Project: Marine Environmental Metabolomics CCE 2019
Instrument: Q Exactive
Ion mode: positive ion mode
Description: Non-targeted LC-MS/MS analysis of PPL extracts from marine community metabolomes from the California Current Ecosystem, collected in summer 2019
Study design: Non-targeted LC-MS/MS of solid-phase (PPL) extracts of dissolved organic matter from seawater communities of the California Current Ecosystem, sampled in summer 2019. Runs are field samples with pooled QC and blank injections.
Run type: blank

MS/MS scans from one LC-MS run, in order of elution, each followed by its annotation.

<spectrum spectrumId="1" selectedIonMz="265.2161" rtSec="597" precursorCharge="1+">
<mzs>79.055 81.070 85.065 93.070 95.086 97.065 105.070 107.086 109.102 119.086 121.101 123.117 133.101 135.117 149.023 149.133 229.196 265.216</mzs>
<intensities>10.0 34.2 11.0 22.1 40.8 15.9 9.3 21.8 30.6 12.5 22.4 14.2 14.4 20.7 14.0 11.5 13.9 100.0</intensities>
<label>"C6H7+" "C6H9+" "C5H9O+" "C7H9+" "C7H11+" "C6H9O+" "C8H9+" "C8H11+" "C8H13+" "C9H11+" "C9H13+" "C9H15+" "C10H13+" "C10H15+" "" "C11H17+" "C17H25+ loss of 2 H2O" "C17H29O2+ precursor"</label>
</spectrum>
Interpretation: The ion is C17H29O2+. Estimated probability 1.00.

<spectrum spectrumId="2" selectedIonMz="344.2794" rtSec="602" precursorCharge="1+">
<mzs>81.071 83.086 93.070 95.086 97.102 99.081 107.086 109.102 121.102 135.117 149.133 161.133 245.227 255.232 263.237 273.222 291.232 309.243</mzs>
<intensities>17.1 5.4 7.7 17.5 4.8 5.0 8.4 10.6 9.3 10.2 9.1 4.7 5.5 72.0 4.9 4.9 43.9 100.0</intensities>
<label>"C6H9+" "C6H11+" "C7H9+" "C7H11+" "C7H13+" "C6H11O+" "C8H11+" "C8H13+" "C9H13+" "C10H15+" "C11H17+" "C12H17+" "C18H29+ loss of CH9NO4" "C16H31O2+ loss of C3H7NO2" "" "C19H29O+ loss of H9NO3" "C19H31O2+ loss of 2 H2O + NH3" "C19H33O3+ loss of H2O + NH3"</label>
</spectrum>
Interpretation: Likely formula C19H34O4 ([M+NH4]+, ion C19H38NO4+). Estimated probability 0.93.

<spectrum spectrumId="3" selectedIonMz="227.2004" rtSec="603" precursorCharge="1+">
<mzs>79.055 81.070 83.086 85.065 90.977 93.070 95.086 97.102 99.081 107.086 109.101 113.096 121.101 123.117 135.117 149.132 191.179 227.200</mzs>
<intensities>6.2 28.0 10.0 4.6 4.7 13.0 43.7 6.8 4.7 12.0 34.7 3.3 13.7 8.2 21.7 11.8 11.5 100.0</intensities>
<label>"C6H7+" "C6H9+" "C6H11+" "C5H9O+" "" "C7H9+" "C7H11+" "C7H13+" "C6H11O+" "C8H11+" "C8H13+" "C7H13O+" "C9H13+" "C9H15+" "" "C11H17+ loss of C3H10O2" "C14H23+ loss of 2 H2O" "C14H27O2+ precursor"</label>
</spectrum>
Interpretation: Likely formula C14H26O2 ([M+H]+, ion C14H27O2+). Estimated probability 0.90.
Possible structures for C14H26O2 [M+H]+ (probability): 14-hydroxytetradec-9-en-2-one, CC(=O)CCCCCCC=CCCCCO, p=0.26; not listed, p=0.74

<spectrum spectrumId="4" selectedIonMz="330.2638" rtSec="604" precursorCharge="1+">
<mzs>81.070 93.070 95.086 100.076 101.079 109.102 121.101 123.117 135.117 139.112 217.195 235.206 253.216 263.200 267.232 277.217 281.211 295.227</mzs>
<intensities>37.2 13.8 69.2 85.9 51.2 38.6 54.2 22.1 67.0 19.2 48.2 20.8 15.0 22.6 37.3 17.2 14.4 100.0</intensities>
<label>"C6H9+" "C7H9+" "C7H11+" "" "" "C8H13+" "C9H13+" "C9H15+" "C10H15+" "C9H15O+" "C16H25+" "C16H27O+ loss of C2H9NO3" "C16H29O2+ loss of C2H7NO2" "" "C17H31O2+ loss of CH5NO2" "C18H29O2+ loss of 2 H2O + NH3" "C17H29O3+ loss of CH7NO" "C18H31O3+ loss of H2O + NH3"</label>
</spectrum>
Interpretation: The ion is C18H36NO4+. Estimated probability 1.00.

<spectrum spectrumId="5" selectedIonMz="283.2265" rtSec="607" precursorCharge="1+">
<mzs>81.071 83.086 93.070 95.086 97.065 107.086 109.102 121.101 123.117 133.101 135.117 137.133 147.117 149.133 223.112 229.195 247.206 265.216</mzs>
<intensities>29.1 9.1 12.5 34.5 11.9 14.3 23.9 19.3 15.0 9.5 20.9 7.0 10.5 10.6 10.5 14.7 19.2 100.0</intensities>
<label>"C6H9+" "C6H11+" "C7H9+" "C7H11+" "C6H9O+" "C8H11+" "C8H13+" "C9H13+" "C9H15+" "C10H13+" "C10H15+" "C10H17+" "C11H15+" "C11H17+" "" "C17H25+ loss of 3 H2O" "C17H27O+ loss of 2 H2O" "C17H29O2+ loss of H2O"</label>
</spectrum>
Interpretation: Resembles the [M+H]+ spectrum of FA 18:2;O (m/z 297.2424); the precursor differs by -CH2. That gives C17H30O3 ([M+H]+). Reads as one CH2 fewer (demethylated form or lower homolog). Treat the relationship as a lead only.

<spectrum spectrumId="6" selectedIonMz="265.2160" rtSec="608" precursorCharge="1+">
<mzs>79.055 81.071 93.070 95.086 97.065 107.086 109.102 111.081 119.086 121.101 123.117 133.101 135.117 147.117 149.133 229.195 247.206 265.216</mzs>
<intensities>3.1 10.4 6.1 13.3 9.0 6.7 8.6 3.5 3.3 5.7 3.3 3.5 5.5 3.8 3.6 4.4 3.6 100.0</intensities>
<label>"C6H7+" "C6H9+" "C7H9+" "C7H11+" "C6H9O+" "C8H11+" "C8H13+" "C7H11O+" "C9H11+" "C9H13+" "C9H15+" "C10H13+" "C10H15+" "C11H15+" "C11H17+" "C17H25+ loss of 2 H2O" "C17H27O+ loss of H2O" "C17H29O2+ precursor"</label>
</spectrum>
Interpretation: The ion is C17H29O2+. Estimated probability 1.00.

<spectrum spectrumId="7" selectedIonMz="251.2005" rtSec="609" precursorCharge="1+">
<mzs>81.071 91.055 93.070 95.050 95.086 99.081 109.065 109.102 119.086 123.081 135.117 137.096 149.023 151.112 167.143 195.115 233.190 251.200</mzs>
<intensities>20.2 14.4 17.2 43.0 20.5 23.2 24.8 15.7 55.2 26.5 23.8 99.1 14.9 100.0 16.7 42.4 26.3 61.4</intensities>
<label>"C6H9+" "C7H7+" "C7H9+" "C6H7O+" "C7H11+" "C6H11O+" "C7H9O+" "C8H13+" "C9H11+" "C8H11O+" "C10H15+" "C9H13O+" "" "C10H15O+" "C11H19O+ loss of C5H8O" "" "C16H25O+ loss of H2O" "C16H27O2+ precursor"</label>
</spectrum>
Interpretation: The ion is C16H27O2+. Estimated probability 1.00.

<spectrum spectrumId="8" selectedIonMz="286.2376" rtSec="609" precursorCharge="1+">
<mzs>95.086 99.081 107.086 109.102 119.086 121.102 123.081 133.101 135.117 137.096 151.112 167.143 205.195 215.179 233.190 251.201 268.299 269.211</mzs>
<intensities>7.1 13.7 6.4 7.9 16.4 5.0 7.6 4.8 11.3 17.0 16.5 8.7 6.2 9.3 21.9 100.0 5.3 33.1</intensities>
<label>"C7H11+" "C6H11O+" "C8H11+" "C8H13+" "C9H11+" "C9H13+" "C8H11O+" "C10H13+" "C10H15+" "C9H13O+" "C10H15O+" "C11H19O+" "C15H25+ loss of CH7NO3" "C16H23+ loss of H9NO3" "C16H25O+ loss of 2 H2O + NH3" "C16H27O2+ loss of H2O + NH3" "" "C16H29O3+ loss of NH3"</label>
</spectrum>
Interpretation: Likely formula C16H28O3 ([M+NH4]+, ion C16H32NO3+). Estimated probability 0.96.
